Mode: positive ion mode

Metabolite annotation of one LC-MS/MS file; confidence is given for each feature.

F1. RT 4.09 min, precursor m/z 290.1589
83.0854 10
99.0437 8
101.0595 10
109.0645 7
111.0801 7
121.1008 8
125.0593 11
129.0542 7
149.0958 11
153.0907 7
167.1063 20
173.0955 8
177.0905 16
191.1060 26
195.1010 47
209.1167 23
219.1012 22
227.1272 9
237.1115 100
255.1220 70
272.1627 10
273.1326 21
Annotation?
Composition C13H24NO6+; not identified further.
Peak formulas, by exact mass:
  273.1326: C13H21O6+
  255.1220: C13H19O5+
  237.1115: C13H17O4+
  227.1272: C12H19O4+
  219.1012: C13H15O3+
  209.1167: C12H17O3+
  195.1010: C11H15O3+
  191.1060: C12H15O2+
  177.0905: C11H13O2+
  173.0955: C12H13O+
  167.1063: C10H15O2+
  153.0907: C9H13O2+
  149.0958: C10H13O+
  129.0542: C6H9O3+
  125.0593: C7H9O2+
  111.0801: C7H11O+
  109.0645: C7H9O+
  101.0595: C5H9O2+
  99.0437: C5H7O2+
  83.0854: C6H11+

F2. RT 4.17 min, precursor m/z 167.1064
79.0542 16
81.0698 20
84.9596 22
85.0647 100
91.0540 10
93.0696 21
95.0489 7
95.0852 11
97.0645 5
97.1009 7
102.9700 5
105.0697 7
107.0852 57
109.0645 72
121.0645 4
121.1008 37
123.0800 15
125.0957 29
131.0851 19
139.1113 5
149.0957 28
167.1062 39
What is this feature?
Composition C10H15O2+; not identified further.
Peak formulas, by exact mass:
  167.1062: C10H15O2+ precursor
  149.0957: C10H13O+
  139.1113: C9H15O+
  131.0851: C10H11+
  125.0957: C8H13O+
  123.0800: C8H11O+
  121.0645: C8H9O+
  109.0645: C7H9O+
  107.0852: C8H11+
  105.0697: C8H9+
  97.1009: C7H13+
  97.0645: C6H9O+
  95.0852: C7H11+
  95.0489: C6H7O+
  93.0696: C7H9+
  91.0540: C7H7+
  85.0647: C5H9O+
  81.0698: C6H9+
  79.0542: C6H7+

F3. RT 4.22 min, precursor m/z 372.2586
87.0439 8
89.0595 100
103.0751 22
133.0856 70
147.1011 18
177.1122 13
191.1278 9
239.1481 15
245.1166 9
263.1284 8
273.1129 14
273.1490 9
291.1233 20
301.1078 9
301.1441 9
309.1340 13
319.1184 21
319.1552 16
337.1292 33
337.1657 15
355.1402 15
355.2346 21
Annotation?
Likely formula C16H34O8 ([M+NH4]+, ion C16H38NO8+). Likely class: Organooxygen compounds.
Peak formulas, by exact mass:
  239.1481: C10H23O6+
  191.1278: C9H19O4+
  177.1122: C8H17O4+
  147.1011: C7H15O3+
  103.0751: C5H11O2+
  89.0595: C4H9O2+
  87.0439: C4H7O2+

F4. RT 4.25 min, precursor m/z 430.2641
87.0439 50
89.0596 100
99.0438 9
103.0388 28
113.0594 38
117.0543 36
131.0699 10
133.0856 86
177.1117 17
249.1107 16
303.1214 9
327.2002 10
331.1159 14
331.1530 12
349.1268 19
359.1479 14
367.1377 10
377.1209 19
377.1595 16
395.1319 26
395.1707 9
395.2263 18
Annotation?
Likely formula C18H36O10 ([M+NH4]+, ion C18H40NO10+).
Peak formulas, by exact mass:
  395.2263: C18H35O9+
  327.2002: C14H31O8+
  177.1117: C8H17O4+
  131.0699: C6H11O3+
  117.0543: C5H9O3+
  113.0594: C6H9O2+
  103.0388: C4H7O3+
  99.0438: C5H7O2+
  89.0596: C4H9O2+
  87.0439: C4H7O2+
Ranked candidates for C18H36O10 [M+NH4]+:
  COC(=O)CCOCCOCCOCCOCCOCCOCCOCCO: 0.23
  O=C(O)CCCOCCOCCOCCOCCOCCOCCOCCO (in silico): 0.03
  other: 0.74

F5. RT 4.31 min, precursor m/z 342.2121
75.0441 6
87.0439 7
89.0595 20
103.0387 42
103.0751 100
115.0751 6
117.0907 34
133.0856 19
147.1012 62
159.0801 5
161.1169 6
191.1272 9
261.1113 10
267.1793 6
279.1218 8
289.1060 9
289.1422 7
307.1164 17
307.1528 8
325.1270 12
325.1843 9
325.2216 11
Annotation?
Likely formula C14H28O8 ([M+NH4]+, ion C14H32NO8+).
Peak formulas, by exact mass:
  325.1843: C14H29O8+
  267.1793: C12H27O6+
  191.1272: C9H19O4+
  161.1169: C8H17O3+
  159.0801: C11H11O+
  147.1012: C7H15O3+
  117.0907: C6H13O2+
  115.0751: C6H11O2+
  103.0751: C5H11O2+
  103.0387: C4H7O3+
  89.0595: C4H9O2+
  87.0439: C4H7O2+
  75.0441: C3H7O2+

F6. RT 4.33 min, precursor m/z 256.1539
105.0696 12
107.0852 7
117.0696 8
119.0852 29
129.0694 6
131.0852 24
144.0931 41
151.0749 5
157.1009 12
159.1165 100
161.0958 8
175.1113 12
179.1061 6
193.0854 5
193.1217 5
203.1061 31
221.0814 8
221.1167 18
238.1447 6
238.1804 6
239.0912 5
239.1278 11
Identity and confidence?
Composition C13H22NO4+; not identified further.
Peak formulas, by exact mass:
  239.1278: C13H19O4+
  221.1167: C13H17O3+
  203.1061: C13H15O2+
  193.1217: C12H17O2+
  193.0854: C11H13O3+
  179.1061: C11H15O2+
  175.1113: C12H15O+
  161.0958: C11H13O+
  157.1009: C12H13+
  151.0749: C9H11O2+
  144.0931: C11H12+•
  131.0852: C10H11+
  129.0694: C10H9+
  119.0852: C9H11+
  117.0696: C9H9+
  107.0852: C8H11+
  105.0696: C8H9+

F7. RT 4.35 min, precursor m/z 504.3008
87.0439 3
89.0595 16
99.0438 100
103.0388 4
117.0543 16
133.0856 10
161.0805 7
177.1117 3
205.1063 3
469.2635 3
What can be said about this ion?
Likely formula C21H42O12 ([M+NH4]+, ion C21H46NO12+). Likely class: Carboxylic acids and derivatives.
Peak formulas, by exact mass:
  161.0805: C7H13O4+
  117.0543: C5H9O3+
  103.0388: C4H7O3+
  99.0438: C5H7O2+
  89.0595: C4H9O2+
Ranked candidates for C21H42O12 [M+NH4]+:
  O=C(O)CCOCCOCCOCCOCCOCCOCCOCCOCCOCCO: 0.26
  O=C(CCOCCOCCOCCOCCOCCOCCOCCOCCO)OCCO (in silico): 0.07
  other: 0.67

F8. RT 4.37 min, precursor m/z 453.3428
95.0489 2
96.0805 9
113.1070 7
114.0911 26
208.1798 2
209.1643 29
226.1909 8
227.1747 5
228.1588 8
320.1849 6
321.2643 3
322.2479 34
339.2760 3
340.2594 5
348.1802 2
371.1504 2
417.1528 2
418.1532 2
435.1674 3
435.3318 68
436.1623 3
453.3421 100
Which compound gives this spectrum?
Composition C24H45N4O4+; not identified further. Likely class: Lactams.
Peak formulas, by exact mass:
  453.3421: C24H45N4O4+ precursor
  435.3318: C24H43N4O3+
  340.2594: C18H34N3O3+
  322.2479: C18H32N3O2+
  228.1588: C12H22NO3+
  227.1747: C12H23N2O2+
  226.1909: C12H24N3O+
  209.1643: C12H21N2O+
  114.0911: C6H12NO+
  113.1070: C6H13N2+
  96.0805: C6H10N+

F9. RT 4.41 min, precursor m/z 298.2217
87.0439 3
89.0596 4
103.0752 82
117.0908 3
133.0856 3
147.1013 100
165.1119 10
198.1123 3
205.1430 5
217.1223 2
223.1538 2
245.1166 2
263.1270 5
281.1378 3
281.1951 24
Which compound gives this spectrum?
Likely formula C13H28O6 ([M+NH4]+, ion C13H32NO6+). Likely class: Organooxygen compounds.
Peak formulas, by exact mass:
  281.1951: C13H29O6+
  205.1430: C10H21O4+
  165.1119: C7H17O4+
  147.1013: C7H15O3+
  103.0752: C5H11O2+
  89.0596: C4H9O2+

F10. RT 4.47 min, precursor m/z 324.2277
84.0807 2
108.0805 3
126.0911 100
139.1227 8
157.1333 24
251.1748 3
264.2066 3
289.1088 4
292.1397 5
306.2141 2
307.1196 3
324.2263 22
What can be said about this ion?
Likely formula C17H29N3O3 ([M+H]+, ion C17H30N3O3+).
Peak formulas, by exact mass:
  324.2263: C17H30N3O3+ precursor
  157.1333: C8H17N2O+
  139.1227: C8H15N2+
  126.0911: C7H12NO+

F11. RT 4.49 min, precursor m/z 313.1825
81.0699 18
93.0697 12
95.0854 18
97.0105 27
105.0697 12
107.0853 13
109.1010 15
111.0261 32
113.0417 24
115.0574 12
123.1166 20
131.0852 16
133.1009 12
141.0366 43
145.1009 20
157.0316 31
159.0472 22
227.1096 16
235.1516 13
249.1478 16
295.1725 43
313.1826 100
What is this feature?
Best ion formula, uncertain: C17H29O3S+.
Peak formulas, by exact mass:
  313.1826: C17H29O3S+ precursor
  295.1725: C17H27O2S+
  249.1478: C15H21O3+
  235.1516: C15H23S+
  227.1096: C12H19O2S+
  159.0472: C7H11O2S+
  157.0316: C7H9O2S+
  141.0366: C7H9OS+
  131.0852: C10H11+
  123.1166: C9H15+
  115.0574: C6H11S+
  113.0417: C6H9S+
  111.0261: C6H7S+
  109.1010: C8H13+
  107.0853: C8H11+
  105.0697: C8H9+
  97.0105: C5H5S+
  95.0854: C7H11+
  93.0697: C7H9+
  81.0699: C6H9+

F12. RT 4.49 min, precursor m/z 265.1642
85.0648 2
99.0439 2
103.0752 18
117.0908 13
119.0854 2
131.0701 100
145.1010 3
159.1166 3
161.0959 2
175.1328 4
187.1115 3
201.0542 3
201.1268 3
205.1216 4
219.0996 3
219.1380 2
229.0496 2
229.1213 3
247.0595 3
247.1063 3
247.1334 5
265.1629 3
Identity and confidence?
Likely formula C12H24O6 ([M+H]+, ion C12H25O6+).
Peak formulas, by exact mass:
  265.1629: C12H25O6+ precursor
  175.1328: C9H19O3+
  131.0701: C6H11O3+
  117.0908: C6H13O2+
  103.0752: C5H11O2+
Ranked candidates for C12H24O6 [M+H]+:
  CC(O)COC(C)COC(C)COC(C)C(=O)O (in silico): 0.15
  2-[2-(2-hydroxypropoxy)propoxy]propyl 2-hydroxypropanoate, CC(O)COC(C)COC(C)COC(=O)C(C)O: 0.05
  18-Crown-6, C1COCCOCCOCCOCCOCCO1: 0.03
  other: 0.77
